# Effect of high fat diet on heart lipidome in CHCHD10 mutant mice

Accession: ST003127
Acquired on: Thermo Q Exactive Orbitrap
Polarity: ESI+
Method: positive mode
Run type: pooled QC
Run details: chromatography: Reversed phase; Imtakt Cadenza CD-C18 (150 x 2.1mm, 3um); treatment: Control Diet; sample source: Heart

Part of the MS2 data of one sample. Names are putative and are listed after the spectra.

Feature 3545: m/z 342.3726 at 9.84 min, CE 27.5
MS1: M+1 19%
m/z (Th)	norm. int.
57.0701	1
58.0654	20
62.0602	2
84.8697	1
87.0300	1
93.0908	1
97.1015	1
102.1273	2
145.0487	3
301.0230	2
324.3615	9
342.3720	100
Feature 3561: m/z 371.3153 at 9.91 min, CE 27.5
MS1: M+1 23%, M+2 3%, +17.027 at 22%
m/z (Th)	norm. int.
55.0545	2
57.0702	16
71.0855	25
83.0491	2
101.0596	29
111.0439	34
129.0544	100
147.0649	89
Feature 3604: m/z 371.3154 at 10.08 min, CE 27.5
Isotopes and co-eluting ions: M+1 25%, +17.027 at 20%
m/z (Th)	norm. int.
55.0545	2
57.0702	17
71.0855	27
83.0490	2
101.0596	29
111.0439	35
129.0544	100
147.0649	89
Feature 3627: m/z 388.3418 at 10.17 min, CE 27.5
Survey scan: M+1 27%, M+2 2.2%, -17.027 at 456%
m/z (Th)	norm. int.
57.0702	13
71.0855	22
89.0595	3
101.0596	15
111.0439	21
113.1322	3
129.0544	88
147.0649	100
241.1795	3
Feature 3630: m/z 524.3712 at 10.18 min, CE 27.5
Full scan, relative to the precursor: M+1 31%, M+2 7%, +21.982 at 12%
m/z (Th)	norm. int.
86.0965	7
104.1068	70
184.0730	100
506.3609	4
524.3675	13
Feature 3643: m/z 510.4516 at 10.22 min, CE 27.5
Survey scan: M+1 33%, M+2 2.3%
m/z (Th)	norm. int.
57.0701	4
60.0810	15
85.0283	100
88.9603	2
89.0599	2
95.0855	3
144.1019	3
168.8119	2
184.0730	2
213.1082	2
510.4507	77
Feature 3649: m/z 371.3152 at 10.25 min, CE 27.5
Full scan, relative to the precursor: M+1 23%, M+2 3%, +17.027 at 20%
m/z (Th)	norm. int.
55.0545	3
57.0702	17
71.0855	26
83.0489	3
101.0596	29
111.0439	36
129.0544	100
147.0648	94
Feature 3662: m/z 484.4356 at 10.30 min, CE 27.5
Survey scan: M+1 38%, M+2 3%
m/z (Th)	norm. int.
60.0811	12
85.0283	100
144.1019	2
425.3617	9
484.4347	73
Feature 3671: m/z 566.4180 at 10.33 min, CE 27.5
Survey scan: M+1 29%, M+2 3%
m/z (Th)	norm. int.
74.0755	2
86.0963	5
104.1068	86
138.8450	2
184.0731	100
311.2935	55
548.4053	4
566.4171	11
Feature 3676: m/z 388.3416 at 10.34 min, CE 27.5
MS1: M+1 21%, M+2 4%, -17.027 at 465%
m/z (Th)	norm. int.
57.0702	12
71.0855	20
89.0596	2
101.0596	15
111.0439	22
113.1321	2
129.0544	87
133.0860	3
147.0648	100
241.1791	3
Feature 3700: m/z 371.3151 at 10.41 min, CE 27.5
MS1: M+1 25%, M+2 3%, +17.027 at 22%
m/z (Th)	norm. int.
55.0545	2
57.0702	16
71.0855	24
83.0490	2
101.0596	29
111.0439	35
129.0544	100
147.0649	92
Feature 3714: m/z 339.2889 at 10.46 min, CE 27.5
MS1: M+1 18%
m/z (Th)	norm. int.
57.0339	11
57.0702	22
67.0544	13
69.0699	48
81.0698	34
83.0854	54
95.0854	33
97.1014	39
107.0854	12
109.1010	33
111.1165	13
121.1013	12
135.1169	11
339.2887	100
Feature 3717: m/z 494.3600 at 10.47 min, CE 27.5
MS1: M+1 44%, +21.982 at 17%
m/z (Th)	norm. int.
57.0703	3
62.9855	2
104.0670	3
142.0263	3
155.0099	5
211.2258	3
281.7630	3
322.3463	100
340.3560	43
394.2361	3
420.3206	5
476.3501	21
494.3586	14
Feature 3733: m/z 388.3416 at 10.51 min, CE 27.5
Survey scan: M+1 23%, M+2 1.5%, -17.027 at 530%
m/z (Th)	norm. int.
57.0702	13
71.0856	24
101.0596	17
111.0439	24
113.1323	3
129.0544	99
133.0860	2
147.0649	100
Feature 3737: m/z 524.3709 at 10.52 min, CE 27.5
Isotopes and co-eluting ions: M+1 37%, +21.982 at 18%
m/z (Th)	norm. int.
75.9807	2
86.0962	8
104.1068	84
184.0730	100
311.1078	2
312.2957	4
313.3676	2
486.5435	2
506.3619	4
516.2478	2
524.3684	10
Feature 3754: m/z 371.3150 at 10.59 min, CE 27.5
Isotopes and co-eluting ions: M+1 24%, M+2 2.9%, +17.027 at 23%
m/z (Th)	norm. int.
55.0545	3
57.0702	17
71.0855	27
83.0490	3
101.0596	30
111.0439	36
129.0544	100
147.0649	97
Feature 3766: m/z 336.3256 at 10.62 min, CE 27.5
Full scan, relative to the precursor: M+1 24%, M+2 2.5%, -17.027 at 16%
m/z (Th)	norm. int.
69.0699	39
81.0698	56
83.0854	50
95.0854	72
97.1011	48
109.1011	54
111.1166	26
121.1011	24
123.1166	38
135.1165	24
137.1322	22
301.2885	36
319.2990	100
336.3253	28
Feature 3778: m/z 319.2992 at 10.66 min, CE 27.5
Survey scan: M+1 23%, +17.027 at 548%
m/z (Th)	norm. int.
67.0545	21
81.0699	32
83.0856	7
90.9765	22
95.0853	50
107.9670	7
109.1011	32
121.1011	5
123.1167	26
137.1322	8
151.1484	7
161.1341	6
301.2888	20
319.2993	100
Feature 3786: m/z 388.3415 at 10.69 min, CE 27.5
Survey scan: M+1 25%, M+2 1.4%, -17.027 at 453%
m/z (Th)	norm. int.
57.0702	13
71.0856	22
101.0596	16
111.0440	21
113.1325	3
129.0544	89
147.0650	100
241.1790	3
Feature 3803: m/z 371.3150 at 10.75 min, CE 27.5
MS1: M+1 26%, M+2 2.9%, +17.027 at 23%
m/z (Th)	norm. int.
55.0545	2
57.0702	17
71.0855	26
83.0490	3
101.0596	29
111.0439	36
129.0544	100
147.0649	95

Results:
3545 (342.3726): Composition C22H48NO+; not identified further. Likely class: Organonitrogen compounds.
Annotated peaks: 57.0701: C4H9+; 58.0654: C3H8N+; 62.0602: C2H8NO+; 97.1015: C7H13+; 102.1273: C6H16N+; 324.3615: C22H46N+ (loss of H2O); 342.3720: precursor
3561 (371.3153): Neutral formula C22H42O4 ([M+H]+); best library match Di(2-ethylhexyl) adipate, SMILES CCCCC(CC)COC(=O)CCCCC(=O)OCC(CC)CCCC. Belongs to Lipids and lipid-like molecules / Fatty Acyls.
Annotated peaks: 55.0545: C4H7+; 57.0702: C4H9+; 71.0855: C5H11+; 101.0596: C5H9O2+; 111.0439: C6H7O2+; 129.0544: C6H9O3+; 147.0649: C6H11O4+
3604 (371.3154): [M+H]+, C22H42O4, CCCCC(CC)COC(=O)CCCCC(=O)OCC(CC)CCCC, Di(2-ethylhexyl) adipate [level 2]. Class: Lipids and lipid-like molecules > Fatty Acyls.
Annotated peaks: 55.0545: C4H7+; 57.0702: C4H9+; 71.0855: C5H11+; 101.0596: C5H9O2+; 111.0439: C6H7O2+; 129.0544: C6H9O3+; 147.0649: C6H11O4+
3627 (388.3418): Composition C22H46NO4+; not identified further. Likely class: Fatty Acyls. Estimated probability 1.00.
Annotated peaks: 57.0702: C4H9+; 71.0855: C5H11+; 101.0596: C5H9O2+; 111.0439: C6H7O2+; 129.0544: C6H9O3+; 147.0649: C6H11O4+
3630 (524.3712): LPC 18:0, C26H54NO7P, [M+H]+; lysophosphatidylcholine by its class-specific fragments.
Annotated peaks: 86.0965: C5H12N+; 104.1068: C5H14NO+; 524.3675: precursor
3643 (510.4516): Composition C31H60NO4+; not identified further. Estimated probability 0.98.
Annotated peaks: 60.0810: C3H10N+; 85.0283: C4H5O2+; 510.4507: precursor
3649 (371.3152): Neutral formula C22H42O4 ([M+H]+); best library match Di(2-ethylhexyl) adipate, SMILES CCCCC(CC)COC(=O)CCCCC(=O)OCC(CC)CCCC. Compound class: Lipids and lipid-like molecules > Fatty Acyls.
Annotated peaks: 55.0545: C4H7+; 57.0702: C4H9+; 71.0855: C5H11+; 101.0596: C5H9O2+; 111.0439: C6H7O2+; 129.0544: C6H9O3+; 147.0648: C6H11O4+
3662 (484.4356): acylcarnitine; CAR 22:0; C29H57NO4; [M+H]+.
Annotated peaks: 60.0811: C3H10N+; 85.0283: C4H5O2+; 425.3617: C26H49O4+ (loss of C3H9N); 484.4347: precursor
3671 (566.4180): Lipid: LPC 21:0 (C29H60NO7P, [M+H]+).
Annotated peaks: 86.0963: C5H12N+; 104.1068: C5H14NO+; 311.2935: C20H39O2+; 566.4171: precursor
3676 (388.3416): Composition C22H46NO4+; not identified further.
Annotated peaks: 57.0702: C4H9+; 71.0855: C5H11+; 101.0596: C5H9O2+; 111.0439: C6H7O2+; 129.0544: C6H9O3+; 147.0648: C6H11O4+
3700 (371.3151): Di(2-ethylhexyl) adipate, C22H42O4, [M+H]+, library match (level 2). SMILES CCCCC(CC)COC(=O)CCCCC(=O)OCC(CC)CCCC.
Annotated peaks: 55.0545: C4H7+; 57.0702: C4H9+; 71.0855: C5H11+; 101.0596: C5H9O2+; 111.0439: C6H7O2+; 129.0544: C6H9O3+; 147.0649: C6H11O4+
3714 (339.2889): Composition C21H39O3+; not identified further. Likely class: Glycerolipids.
Annotated peaks: 57.0339: C3H5O+; 57.0702: C4H9+; 67.0544: C5H7+; 69.0699: C5H9+; 81.0698: C6H9+; 83.0854: C6H11+; 95.0854: C7H11+; 97.1014: C7H13+; 107.0854: C8H11+; 109.1010: C8H13+; 111.1165: C8H15+; 121.1013: C9H13+; 135.1169: C10H15+; 339.2887: precursor
3717 (494.3600): LPE O-20:1, C25H52NO6P, [M+H]+ (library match). Class: ether lysophosphatidylethanolamine.
Annotated peaks: 155.0099: C3H8O5P+; 322.3463: C22H44N+ (loss of C3H9O6P); 494.3586: precursor
3733 (388.3416): Composition C22H46NO4+; not identified further. Likely class: Fatty Acyls. Estimated probability 1.00.
Annotated peaks: 57.0702: C4H9+; 71.0856: C5H11+; 101.0596: C5H9O2+; 111.0439: C6H7O2+; 129.0544: C6H9O3+; 147.0649: C6H11O4+
3737 (524.3709): [M+H]+ of LPC 18:0, C26H54NO7P (rule-based lipid annotation). Branching and the place of the chain on the backbone are not determined.
Annotated peaks: 86.0962: C5H12N+; 104.1068: C5H14NO+; 524.3684: precursor
3754 (371.3150): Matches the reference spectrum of Di(2-ethylhexyl) adipate. Formula C22H42O4, ion [M+H]+, structure CCCCC(CC)COC(=O)CCCCC(=O)OCC(CC)CCCC.
Annotated peaks: 55.0545: C4H7+; 57.0702: C4H9+; 71.0855: C5H11+; 101.0596: C5H9O2+; 111.0439: C6H7O2+; 129.0544: C6H9O3+; 147.0649: C6H11O4+
3766 (336.3256): Likely formula C22H41NO ([M+H]+, ion C22H42NO+). Estimated probability 0.93.
Annotated peaks: 69.0699: C5H9+; 81.0698: C6H9+; 83.0854: C6H11+; 95.0854: C7H11+; 97.1011: C7H13+; 109.1011: C8H13+; 111.1166: C8H15+; 121.1011: C9H13+; 123.1166: C9H15+; 135.1165: C10H15+; 137.1322: C10H17+ (loss of C12H25NO); 301.2885: C22H37+ (loss of H2O + NH3); 319.2990: C22H39O+ (loss of NH3); 336.3253: precursor
3778 (319.2992): Composition C22H39O+; not identified further. Estimated probability 0.98. May be an in-source fragment of 3766.
Annotated peaks: 67.0545: C5H7+; 81.0699: C6H9+; 83.0856: C6H11+; 95.0853: C7H11+; 109.1011: C8H13+; 121.1011: C9H13+ (loss of C13H26O); 123.1167: C9H15+ (loss of C13H24O); 137.1322: C10H17+ (loss of C12H22O); 151.1484: C11H19+ (loss of C11H20O); 301.2888: C22H37+ (loss of H2O); 319.2993: precursor
3786 (388.3415): Composition C22H46NO4+; not identified further. Likely class: Fatty Acyls. Estimated probability 1.00.
Annotated peaks: 57.0702: C4H9+; 71.0856: C5H11+; 101.0596: C5H9O2+; 111.0440: C6H7O2+; 129.0544: C6H9O3+; 147.0650: C6H11O4+
3803 (371.3150): Level 2: Di(2-ethylhexyl) adipate | C22H42O4 | [M+H]+ | CCCCC(CC)COC(=O)CCCCC(=O)OCC(CC)CCCC.
Annotated peaks: 55.0545: C4H7+; 57.0702: C4H9+; 71.0855: C5H11+; 101.0596: C5H9O2+; 111.0439: C6H7O2+; 129.0544: C6H9O3+; 147.0649: C6H11O4+
